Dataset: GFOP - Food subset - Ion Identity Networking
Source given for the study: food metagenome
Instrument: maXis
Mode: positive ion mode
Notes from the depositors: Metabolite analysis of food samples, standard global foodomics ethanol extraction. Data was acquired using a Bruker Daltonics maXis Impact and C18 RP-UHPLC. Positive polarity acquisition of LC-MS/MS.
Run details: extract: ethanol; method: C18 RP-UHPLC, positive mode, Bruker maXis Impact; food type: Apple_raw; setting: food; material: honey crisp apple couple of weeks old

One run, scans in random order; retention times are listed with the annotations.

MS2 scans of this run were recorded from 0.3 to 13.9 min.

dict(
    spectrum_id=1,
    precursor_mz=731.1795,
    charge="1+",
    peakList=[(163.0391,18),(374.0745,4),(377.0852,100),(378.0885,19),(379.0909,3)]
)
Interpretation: Composition C32H36NaO18+; not identified further. (p = 1.00). RT = 2.2 min.
Fragment ions: 163.0391 C9H7O3+ | 377.0852 C16H18NaO9+

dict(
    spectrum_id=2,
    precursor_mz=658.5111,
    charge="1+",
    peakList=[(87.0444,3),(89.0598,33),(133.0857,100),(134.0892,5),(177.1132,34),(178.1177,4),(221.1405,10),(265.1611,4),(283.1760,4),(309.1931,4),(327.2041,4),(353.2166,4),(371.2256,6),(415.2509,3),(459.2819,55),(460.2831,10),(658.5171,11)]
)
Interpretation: Ion C33H72NO11+, likely [M+NH4]+ of C33H68O11; structure open. (p = 0.91). RT = 8.1 min.
Fragment ions: 89.0598 C4H9O2+ | 133.0857 C6H13O3+ | 177.1132 C8H17O4+ | 283.1760 C12H27O7+ | 459.2819 C20H43O11+ (loss of C13H29N) | 658.5171 precursor
Possible structures for C33H68O11 [M+NH4]+ (probability): CCCCCCCCCCCC(C)OCCOCCOCCOCCOCCOCCOCCOCCOCCOCCO 0.13 | C13-Alcohol-10-ethoxylate, CCCCCCCCCCCCCOCCOCCOCCOCCOCCOCCOCCOCCOCCOCCO 0.11 | other 0.76

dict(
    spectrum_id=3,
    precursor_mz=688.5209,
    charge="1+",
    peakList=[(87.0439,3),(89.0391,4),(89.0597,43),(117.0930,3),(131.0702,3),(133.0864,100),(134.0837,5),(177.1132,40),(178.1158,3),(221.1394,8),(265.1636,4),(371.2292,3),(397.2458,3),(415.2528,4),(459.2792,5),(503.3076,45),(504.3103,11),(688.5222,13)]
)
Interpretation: Ion C34H74NO12+, likely [M+NH4]+ of C34H70O12; structure open. (p = 0.87). RT = 7.7 min.
Fragment ions: 89.0391 C7H5+ | 89.0597 C4H9O2+ | 133.0864 C6H13O3+ | 177.1132 C8H17O4+ | 221.1394 C10H21O5+ | 503.3076 C22H47O12+ (loss of C12H27N) | 688.5222 precursor
Possible structures for C34H70O12 [M+NH4]+ (probability): CCCCCCCCCCCCOCCOCCOCCOCCOCCOCCOCCOCCOCCOCCOCCO 0.36 | CCCCCCCCCCC(C)OCCOCCOCCOCCOCCOCCOCCOCCOCCOCCOCCO (in silico) 0.04 | other 0.60

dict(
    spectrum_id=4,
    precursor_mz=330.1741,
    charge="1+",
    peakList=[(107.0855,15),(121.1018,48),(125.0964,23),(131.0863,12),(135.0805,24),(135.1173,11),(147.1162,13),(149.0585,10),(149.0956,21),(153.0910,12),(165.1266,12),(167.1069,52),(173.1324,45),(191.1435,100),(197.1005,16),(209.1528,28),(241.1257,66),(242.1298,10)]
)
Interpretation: Composition C16H28NO4S+; not identified further. (p = 1.00). RT = 3.3 min.
Fragment ions: 107.0855 C8H11+ | 121.1018 C9H13+ | 125.0964 C8H13O+ | 131.0863 C10H11+ (loss of C6H17NO4S) | 135.0805 C9H11O+ (loss of C7H17NO3S) | 135.1173 C10H15+ (loss of C6H13NO4S) | 149.0956 C10H13O+ (loss of C6H15NO3S) | 153.0910 C9H13O2+ (loss of C7H15NO2S) | 167.1069 C10H15O2+ (loss of C6H13NO2S) | 173.1324 C13H17+ (loss of C3H11NO4S) | 191.1435 C13H19O+ (loss of C3H9NO3S) | 197.1005 C11H17OS+ (loss of C5H11NO3) | 241.1257 C13H21O2S+ (loss of C3H7NO2)

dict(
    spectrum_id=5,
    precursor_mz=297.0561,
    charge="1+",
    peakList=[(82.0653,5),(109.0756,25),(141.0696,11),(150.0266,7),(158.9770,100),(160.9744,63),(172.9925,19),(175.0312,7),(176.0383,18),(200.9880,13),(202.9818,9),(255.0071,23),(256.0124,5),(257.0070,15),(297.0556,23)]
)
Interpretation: imazalil, C=CCOC(Cn1ccnc1)c1ccc(Cl)cc1Cl; C14H14Cl2N2O, [M+H]+. No standard was run. (p = 0.99). RT = 4.9 min.
Fragment ions: 82.0653 C5H8N+ | 109.0756 C6H9N2+ (loss of C8H6Cl2O) | 141.0696 C11H9+ (loss of C3H6Cl2N2O) | 158.9770 C7H5Cl2+ (loss of C7H10N2O) | 172.9925 C8H7Cl2+ (loss of C6H8N2O) | 175.0312 C11H8Cl+ (loss of C3H7ClN2O) | 176.0383 C11H9Cl+• | 200.9880 C9H7Cl2O+ (loss of C5H8N2) | 297.0556 precursor
Possible structures for C14H14Cl2N2O [M+H]+ (probability): imazalil, C=CCOC(Cn1ccnc1)c1ccc(Cl)cc1Cl 0.99 | other 0.01

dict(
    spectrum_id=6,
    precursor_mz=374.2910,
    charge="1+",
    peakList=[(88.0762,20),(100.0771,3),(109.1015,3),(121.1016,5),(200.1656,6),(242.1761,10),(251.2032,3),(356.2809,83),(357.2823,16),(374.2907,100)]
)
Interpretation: Ion C20H40NO5+, likely [M+H]+ of C20H39NO5; structure open. (p = 0.98). RT = 4.0 min.
Fragment ions: 88.0762 C4H10NO+ | 121.1016 C9H13+ | 200.1656 C11H22NO2+ (loss of C9H18O3) | 242.1761 C13H24NO3+ (loss of C7H16O2) | 356.2809 C20H38NO4+ (loss of H2O) | 374.2907 precursor

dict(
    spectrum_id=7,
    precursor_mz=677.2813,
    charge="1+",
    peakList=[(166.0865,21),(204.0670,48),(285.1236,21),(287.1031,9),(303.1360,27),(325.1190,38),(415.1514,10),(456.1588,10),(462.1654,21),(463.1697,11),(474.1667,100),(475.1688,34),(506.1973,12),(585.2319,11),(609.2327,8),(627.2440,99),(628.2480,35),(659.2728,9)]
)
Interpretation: Ion C35H41N4O10+, likely [M+H]+ of C35H40N4O10; structure open. (p = 0.99). RT = 4.5 min.
Fragment ions: 166.0865 C9H12NO2+ | 204.0670 C11H10NO3+ | 285.1236 C16H17N2O3+ | 287.1031 C15H15N2O4+ | 325.1190 C18H17N2O4+ | 415.1514 C21H23N2O7+ | 456.1588 C28H24O6+• | 462.1654 C25H24N3O6+ | 474.1667 C26H24N3O6+ | 506.1973 C32H28NO5+ (loss of C3H13N3O5) | 585.2319 C29H35N3O10+• | 659.2728 C35H39N4O9+ (loss of H2O)
Possible structures for C35H40N4O10 [M+H]+ (probability): Ep-PxB-3, COC(=O)C1C(=O)c2c([nH]c(Cc3[nH]c(C=O)c(C)c3CCO)c2C)C1c1[nH]c(C=C2NC(=O)C(C(O)CO)=C2C)c(C)c1CCC(=O)O (in silico) 0.11 | other 0.89

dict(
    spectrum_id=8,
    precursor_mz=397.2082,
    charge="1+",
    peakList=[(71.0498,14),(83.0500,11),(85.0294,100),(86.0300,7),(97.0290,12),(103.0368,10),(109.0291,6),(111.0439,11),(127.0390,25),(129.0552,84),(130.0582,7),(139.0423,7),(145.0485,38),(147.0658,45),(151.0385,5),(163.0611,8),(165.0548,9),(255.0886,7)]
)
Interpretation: Ion C17H33O10+, likely [M+H]+ of C17H32O10; structure open. Class: Fatty Acyls. (p = 0.97). RT = 3.5 min.
Fragment ions: 71.0498 C4H7O+ | 83.0500 C5H7O+ | 85.0294 C4H5O2+ | 97.0290 C5H5O2+ | 109.0291 C6H5O2+ | 111.0439 C6H7O2+ | 127.0390 C6H7O3+ | 129.0552 C6H9O3+ | 147.0658 C6H11O4+ | 151.0385 C8H7O3+ | 163.0611 C6H11O5+ | 165.0548 C9H9O3+
Possible structures for C17H32O10 [M+H]+ (probability): CCC(C)COC1OC(COC2OC(C)C(O)C(O)C2O)C(O)C(O)C1O 0.06 | CCCC(C)OC1OC(COC2OC(C)C(O)C(O)C2O)C(O)C(O)C1O 0.04 | other 0.90

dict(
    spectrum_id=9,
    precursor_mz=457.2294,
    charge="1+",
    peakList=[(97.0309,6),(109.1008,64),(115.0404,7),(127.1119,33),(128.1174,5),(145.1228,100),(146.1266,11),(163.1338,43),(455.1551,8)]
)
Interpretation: Composition C19H37O12+; not identified further. (p = 0.90). RT = 1.4 min.
Fragment ions: 109.1008 C8H13+ | 127.1119 C8H15O+ | 145.1228 C8H17O2+ | 163.1338 C8H19O3+
Possible structures for C19H36O12 [M+H]+ (probability): CC(C)C(O)(CCOC1OC(COC2OCC(O)(CO)C2O)C(O)C(O)C1O)C(C)O 0.09 | CCC(O)(CCOC1OC(COC2OCC(O)(CO)C2O)C(O)C(O)C1O)C(C)(C)O 0.04 | other 0.87

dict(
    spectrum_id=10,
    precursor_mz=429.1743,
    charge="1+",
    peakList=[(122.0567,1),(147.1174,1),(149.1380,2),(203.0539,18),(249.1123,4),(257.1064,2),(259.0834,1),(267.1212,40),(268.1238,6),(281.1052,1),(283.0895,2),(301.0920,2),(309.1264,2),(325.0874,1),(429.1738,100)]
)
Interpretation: Ion C18H30NaO10+, likely [M+Na]+ of C18H30O10; structure open. (p = 0.97). RT = 3.8 min.
Fragment ions: 203.0539 C6H12NaO6+ | 267.1212 C12H20NaO5+ (loss of C6H10O5) | 301.0920 C13H17O8+ (loss of C5H13NaO2) | 429.1738 precursor
Possible structures for C18H30O10 [M+Na]+ (probability): CC(CC=CCC(C)C(CC(=O)O)OC1OC(CO)C(O)C(O)C1O)C(=O)O 0.10 | other 0.90

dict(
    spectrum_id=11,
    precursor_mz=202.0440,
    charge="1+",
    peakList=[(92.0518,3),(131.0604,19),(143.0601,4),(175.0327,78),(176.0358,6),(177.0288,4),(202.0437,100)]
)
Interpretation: C10H7N3S, seen as [M+H]+. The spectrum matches Thiabendazole, c1ccc2[nH]c(-c3cscn3)nc2c1 (MSI level 2). RT = 2.2 min.
Fragment ions: 131.0604 C8H7N2+ (loss of C2HNS) | 143.0601 C9H7N2+ (loss of CHNS) | 175.0327 C9H7N2S+ (loss of HCN) | 202.0437 precursor

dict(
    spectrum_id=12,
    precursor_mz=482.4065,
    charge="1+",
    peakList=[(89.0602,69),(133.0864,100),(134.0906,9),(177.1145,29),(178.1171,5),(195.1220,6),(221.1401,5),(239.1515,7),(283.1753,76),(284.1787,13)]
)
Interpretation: Composition C25H56NO7+; not identified further. Class: Organooxygen compounds. (p = 0.96). RT = 8.1 min.
Fragment ions: 283.1753 C12H27O7+ (loss of C13H29N)

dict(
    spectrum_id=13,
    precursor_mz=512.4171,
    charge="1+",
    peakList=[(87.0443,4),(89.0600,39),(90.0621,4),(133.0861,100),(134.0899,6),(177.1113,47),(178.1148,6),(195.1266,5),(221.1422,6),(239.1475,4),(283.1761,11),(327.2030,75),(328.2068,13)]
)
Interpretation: Ion C26H58NO8+, likely [M+NH4]+ of C26H54O8; structure open. (p = 0.94). RT = 7.7 min.
Fragment ions: 89.0600 C4H9O2+ | 133.0861 C6H13O3+ | 283.1761 C12H27O7+ | 327.2030 C14H31O8+ (loss of C12H27N)
Possible structures for C26H54O8 [M+NH4]+ (probability): Dodecylheptaglycol, CCCCCCCCCCCCOCCOCCOCCOCCOCCOCCOCCO 0.38 | CCCCCCCCCCC(C)OCCOCCOCCOCCOCCOCCOCCO (in silico) 0.04 | CCCCCCCC(CCCC)OCCOCCOCCOCCOCCOCCOCCO 0.04 | other 0.54

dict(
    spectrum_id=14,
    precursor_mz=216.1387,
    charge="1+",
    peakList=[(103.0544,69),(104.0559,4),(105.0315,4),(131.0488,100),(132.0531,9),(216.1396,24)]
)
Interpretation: Composition C14H18NO+; not identified further. (p = 1.00). RT = 5.6 min.
Fragment ions: 103.0544 C8H7+ (loss of C6H11NO) | 131.0488 C9H7O+ (loss of C5H11N) | 216.1396 precursor

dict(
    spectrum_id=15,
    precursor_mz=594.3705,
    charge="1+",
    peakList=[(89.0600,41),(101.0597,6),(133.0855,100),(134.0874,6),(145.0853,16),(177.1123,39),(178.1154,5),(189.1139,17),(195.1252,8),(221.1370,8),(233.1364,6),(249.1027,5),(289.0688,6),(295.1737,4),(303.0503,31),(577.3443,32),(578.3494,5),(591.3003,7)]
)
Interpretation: Ion C25H56NO14+, likely [M+NH4]+ of C25H52O14; structure open. (p = 0.94). RT = 3.7 min.
Fragment ions: 89.0600 C4H9O2+ | 101.0597 C5H9O2+ | 133.0855 C6H13O3+ | 177.1123 C8H17O4+ | 577.3443 C25H53O14+ (loss of NH3)
Possible structures for C25H52O14 [M+NH4]+ (probability): OCCOCCOCCOCCOCCOCCOCC(O)COCCOCCOCCOCCOCCO (in silico) 0.13 | COC(O)COCCOCCOCCOCCOCCOCCOCCOCCOCCOCCOCCO 0.07 | other 0.80

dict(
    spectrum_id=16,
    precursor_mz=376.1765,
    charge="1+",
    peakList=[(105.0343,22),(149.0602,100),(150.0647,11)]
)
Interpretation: Triethylene glycol dibenzoate, O=C(OCCOCCOCCOC(=O)c1ccccc1)c1ccccc1; C20H22O6, [M+NH4]+. No standard was run. (p = 0.97). RT = 6.6 min.
Fragment ions: 105.0343 C7H5O+ benzoyl | 149.0602 C9H9O2+
Possible structures for C20H22O6 [M+NH4]+ (probability): Triethylene glycol dibenzoate, O=C(OCCOCCOCCOC(=O)c1ccccc1)c1ccccc1 0.97 | other 0.03

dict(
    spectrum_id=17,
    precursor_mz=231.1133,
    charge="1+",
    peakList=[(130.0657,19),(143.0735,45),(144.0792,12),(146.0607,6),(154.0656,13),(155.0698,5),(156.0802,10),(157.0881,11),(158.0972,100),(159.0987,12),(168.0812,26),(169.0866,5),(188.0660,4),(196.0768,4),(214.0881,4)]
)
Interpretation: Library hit: Tetrahydroharman-3-carboxylic acid; C13H14N2O2; [M+H]+; CC1NC(C(=O)O)Cc2c1[nH]c1ccccc21. RT = 1.9 min.
Fragment ions: 130.0657 C9H8N+ indolylmethyl (quinolinium) | 143.0735 C10H9N+• | 146.0607 C9H8NO+ (loss of C4H7NO) | 154.0656 C11H8N+ (loss of C2H7NO2) | 156.0802 C11H10N+ (loss of C2H5NO2) | 157.0881 C11H11N+• | 158.0972 C11H12N+ (loss of C2H3NO2) | 168.0812 C12H10N+ (loss of CH5NO2) | 196.0768 C13H10NO+ (loss of H2O + NH3)

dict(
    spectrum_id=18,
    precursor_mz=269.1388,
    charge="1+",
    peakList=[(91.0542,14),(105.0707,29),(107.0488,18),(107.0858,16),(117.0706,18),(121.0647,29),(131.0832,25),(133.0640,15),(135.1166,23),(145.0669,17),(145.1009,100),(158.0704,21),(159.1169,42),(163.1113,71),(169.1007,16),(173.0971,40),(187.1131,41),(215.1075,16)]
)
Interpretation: Ion C14H21O5+, likely [M+H]+ of C14H20O5; structure open. (p = 0.94). RT = 4.1 min.
Fragment ions: 91.0542 C7H7+ (loss of C7H14O5) | 105.0707 C8H9+ (loss of C6H12O5) | 107.0488 C7H7O+ (loss of C7H14O4) | 107.0858 C8H11+ (loss of C6H10O5) | 117.0706 C9H9+ (loss of C5H12O5) | 121.0647 C8H9O+ (loss of C6H12O4) | 135.1166 C10H15+ (loss of C4H6O5) | 145.1009 C11H13+ (loss of C3H8O5) | 159.1169 C12H15+ (loss of C2H6O5) | 163.1113 C11H15O+ (loss of C3H6O4) | 169.1007 C13H13+ (loss of CH8O5) | 173.0971 C12H13O+ (loss of C2H8O4) | 187.1131 C13H15O+ (loss of CH6O4) | 215.1075 C14H15O2+ (loss of 3 H2O)

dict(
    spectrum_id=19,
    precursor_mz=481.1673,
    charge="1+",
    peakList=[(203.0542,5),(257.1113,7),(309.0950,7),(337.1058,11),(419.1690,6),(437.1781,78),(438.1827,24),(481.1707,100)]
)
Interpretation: Ion C21H30NaO11+, likely [M+Na]+ of C21H30O11; structure open. (p = 0.91). RT = 1.9 min.
Fragment ions: 309.0950 C13H18NaO7+ (loss of C8H12O4) | 419.1690 C20H28NaO8+ (loss of CH2O3) | 437.1781 C20H30NaO9+ (loss of CO2) | 481.1707 precursor

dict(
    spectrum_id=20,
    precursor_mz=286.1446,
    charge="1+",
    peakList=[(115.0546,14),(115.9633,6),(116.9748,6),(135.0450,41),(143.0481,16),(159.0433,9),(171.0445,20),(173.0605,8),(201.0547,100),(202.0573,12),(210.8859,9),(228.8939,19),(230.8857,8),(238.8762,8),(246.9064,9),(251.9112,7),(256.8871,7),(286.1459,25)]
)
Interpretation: Composition C17H20NO3+; not identified further. (p = 1.00). RT = 10.2 min.
Fragment ions: 115.0546 C9H7+ (loss of C8H13NO3) | 135.0450 C8H7O2+ (loss of C9H13NO) | 171.0445 C11H7O2+ (loss of C6H13NO) | 173.0605 C11H9O2+ (loss of C6H11NO) | 201.0547 C12H9O3+ (loss of C5H11N) | 286.1459 precursor

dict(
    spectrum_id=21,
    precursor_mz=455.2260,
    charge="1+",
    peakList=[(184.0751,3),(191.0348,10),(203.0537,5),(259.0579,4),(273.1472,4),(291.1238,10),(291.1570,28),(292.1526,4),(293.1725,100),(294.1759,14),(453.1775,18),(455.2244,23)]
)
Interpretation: Ion C21H36NaO9+, likely [M+Na]+ of C21H36O9; structure open. (p = 0.93). RT = 4.3 min.
Fragment ions: 191.0348 C10H7O4+ | 203.0537 C6H12NaO6+ | 291.1570 C15H24NaO4+ (loss of C6H12O5) | 293.1725 C15H26NaO4+ (loss of C6H10O5) | 455.2244 precursor

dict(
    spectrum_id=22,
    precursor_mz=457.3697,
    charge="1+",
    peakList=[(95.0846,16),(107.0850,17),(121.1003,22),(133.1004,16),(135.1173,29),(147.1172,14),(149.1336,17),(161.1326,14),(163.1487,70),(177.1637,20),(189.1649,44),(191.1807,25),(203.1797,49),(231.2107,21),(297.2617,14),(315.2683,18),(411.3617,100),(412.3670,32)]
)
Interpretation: Ion C30H49O3+, likely [M+H]+ of C30H48O3; structure open. (p = 0.95). RT = 8.4 min.
Fragment ions: 107.0850 C8H11+ | 135.1173 C10H15+ | 147.1172 C11H15+ | 149.1336 C11H17+ | 161.1326 C12H17+ | 163.1487 C12H19+ | 177.1637 C13H21+ | 189.1649 C14H21+ | 191.1807 C14H23+ | 203.1797 C15H23+ | 231.2107 C17H27+ | 315.2683 C22H35O+ (loss of C8H14O2) | 411.3617 C29H47O+ (loss of CH2O2)
Possible structures for C30H48O3 [M+H]+ (probability): Oleanolic acid, CC1(C)CCC2(C(=O)O)CCC3(C)C(=CCC4C5(C)CCC(O)C(C)(C)C5CCC43C)C2C1 0.30 | Ursolic acid, CC1CCC2(C(=O)O)CCC3(C)C(=CCC4C5(C)CCC(O)C(C)(C)C5CCC43C)C2C1C 0.15 | CC(C)=C1CCC2(C(=O)O)CCC3(C)C(CCC4C5(C)CCC(O)C(C)(C)C5CCC43C)C12 0.08 | 28-oxoallobetulin, CC1(C)CCC23CCC4(C)C(CCC5C6(C)CCC(O)C(C)(C)C6CCC54C)C2C1OC3=O 0.04 | Maprounic acid, CC1(C)CCC2(C(=O)O)CC=C3C(C)(CCC4C3(C)CCC3C(C)(C)C(O)CCC43C)C2C1 0.03 | other 0.40

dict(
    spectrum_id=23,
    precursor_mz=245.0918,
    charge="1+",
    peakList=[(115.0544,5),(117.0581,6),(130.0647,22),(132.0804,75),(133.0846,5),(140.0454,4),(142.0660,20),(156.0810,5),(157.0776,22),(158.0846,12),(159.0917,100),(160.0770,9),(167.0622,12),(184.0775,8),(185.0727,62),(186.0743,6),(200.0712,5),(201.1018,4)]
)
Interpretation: Composition C13H13N2O3+; not identified further. Class: Indoles and derivatives. (p = 0.99). RT = 3.6 min.
Fragment ions: 115.0544 C9H7+ (loss of C4H6N2O3) | 130.0647 C9H8N+ (loss of C4H5NO3) | 132.0804 C9H10N+ (loss of C4H3NO3) | 142.0660 C10H8N+ (loss of C3H5NO3) | 156.0810 C11H10N+ (loss of C2H3NO3) | 158.0846 C10H10N2+• | 159.0917 C10H11N2+ (loss of C3H2O3) | 160.0770 C10H10NO+ (loss of C3H3NO2) | 200.0712 C12H10NO2+ (loss of CH3NO)
Possible structures for C13H12N2O3 [M+H]+ (probability): O=C(O)CC(=O)NC=Cc1c[nH]c2ccccc12 (in silico) 0.05 | 4-(1H-indol-3-yl)-2-oxopyrrolidine-3-carboxylic acid, O=C(O)C1C(=O)NCC1c1c[nH]c2ccccc12 0.05 | other 0.90

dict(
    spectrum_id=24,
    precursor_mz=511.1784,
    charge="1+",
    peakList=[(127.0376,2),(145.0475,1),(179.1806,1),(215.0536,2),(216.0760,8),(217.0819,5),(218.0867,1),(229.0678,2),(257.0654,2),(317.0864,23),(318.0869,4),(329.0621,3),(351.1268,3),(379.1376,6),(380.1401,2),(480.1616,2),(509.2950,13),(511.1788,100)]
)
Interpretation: Ion C22H32NaO12+, likely [M+Na]+ of C22H32O12; structure open. (p = 0.94). RT = 4.0 min.
Fragment ions: 127.0376 C4H8NaO3+ | 145.0475 C4H10NaO4+ | 179.1806 C13H23+ | 215.0536 C7H12NaO6+ | 216.0760 C11H13NaO3+• | 229.0678 C8H14NaO6+ | 257.0654 C11H13O7+ | 317.0864 C13H17O9+ (loss of C9H15NaO3) | 351.1268 C12H24NaO10+ (loss of C10H8O2) | 379.1376 C17H24NaO8+ (loss of C5H8O4) | 511.1788 precursor

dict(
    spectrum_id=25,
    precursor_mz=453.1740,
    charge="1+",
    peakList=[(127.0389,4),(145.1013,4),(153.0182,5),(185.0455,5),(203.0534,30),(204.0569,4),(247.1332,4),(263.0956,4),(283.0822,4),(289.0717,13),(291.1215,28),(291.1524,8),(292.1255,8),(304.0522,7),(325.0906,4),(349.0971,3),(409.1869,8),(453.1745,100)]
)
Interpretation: Ion C20H30NaO10+, likely [M+Na]+ of C20H30O10; structure open. (p = 0.94). RT = 4.1 min.
Fragment ions: 127.0389 C6H7O3+ | 145.1013 C11H13+ | 153.0182 C7H5O4+ | 185.0455 C8H9O5+ | 203.0534 C6H12NaO6+ | 247.1332 C15H19O3+ | 283.0822 C13H15O7+ (loss of C7H15NaO3) | 291.1215 C14H20NaO5+ (loss of C6H10O5) | 325.0906 C13H18NaO8+ (loss of C7H12O2) | 453.1745 precursor

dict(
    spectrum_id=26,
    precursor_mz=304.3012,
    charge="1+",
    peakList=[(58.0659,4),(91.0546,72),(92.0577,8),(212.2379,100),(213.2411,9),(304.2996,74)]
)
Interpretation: Benzododecinium, CCCCCCCCCCCC[N+](C)(C)Cc1ccccc1 or a close isomer (C21H38N, [M]+). (p = 0.93). RT = 6.9 min.
Fragment ions: 58.0659 C3H8N+ | 91.0546 C7H7+ | 212.2379 C14H30N+ (loss of C7H8) | 304.2996 precursor
Possible structures for C21H38N [M]+ (probability): Benzododecinium, CCCCCCCCCCCC[N+](C)(C)Cc1ccccc1 0.93 | other 0.07

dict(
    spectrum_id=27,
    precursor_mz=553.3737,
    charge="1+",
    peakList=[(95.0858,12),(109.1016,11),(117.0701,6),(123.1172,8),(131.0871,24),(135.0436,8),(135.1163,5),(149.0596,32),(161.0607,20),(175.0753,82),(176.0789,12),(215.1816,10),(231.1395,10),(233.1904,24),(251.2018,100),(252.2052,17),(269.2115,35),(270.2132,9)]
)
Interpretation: Composition C31H53O8+; not identified further. (p = 0.92). RT = 5.8 min.
Fragment ions: 95.0858 C7H11+ | 109.1016 C8H13+ | 117.0701 C9H9+ | 123.1172 C9H15+ | 135.0436 C8H7O2+ | 135.1163 C10H15+ | 149.0596 C9H9O2+ | 161.0607 C10H9O2+ | 175.0753 C11H11O2+ | 231.1395 C15H19O2+ | 233.1904 C16H25O+ | 251.2018 C16H27O2+ | 269.2115 C16H29O3+

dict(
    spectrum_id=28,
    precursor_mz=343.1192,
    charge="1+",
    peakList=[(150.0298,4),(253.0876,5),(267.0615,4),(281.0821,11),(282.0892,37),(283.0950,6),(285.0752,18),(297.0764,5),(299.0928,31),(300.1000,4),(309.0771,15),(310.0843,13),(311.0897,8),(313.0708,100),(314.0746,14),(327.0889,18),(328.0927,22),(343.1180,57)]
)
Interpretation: C19H18O6, seen as [M+H]+. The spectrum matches Scutellarein tetramethyl ether, c1cc(-c2cc(=O)c3c(OC)c(OC)c(OC)cc3o2)ccc1OC (MSI level 2). RT = 5.8 min.
Fragment ions: 281.0821 C17H13O4+ (loss of C2H6O2) | 282.0892 C17H14O4+• | 297.0764 C17H13O5+ (loss of C2H6O) | 299.0928 C17H15O5+ (loss of C2H4O) | 309.0771 C18H13O5+ (loss of CH6O) | 310.0843 C18H14O5+• | 313.0708 C17H13O6+ (loss of C2H6) | 343.1180 precursor
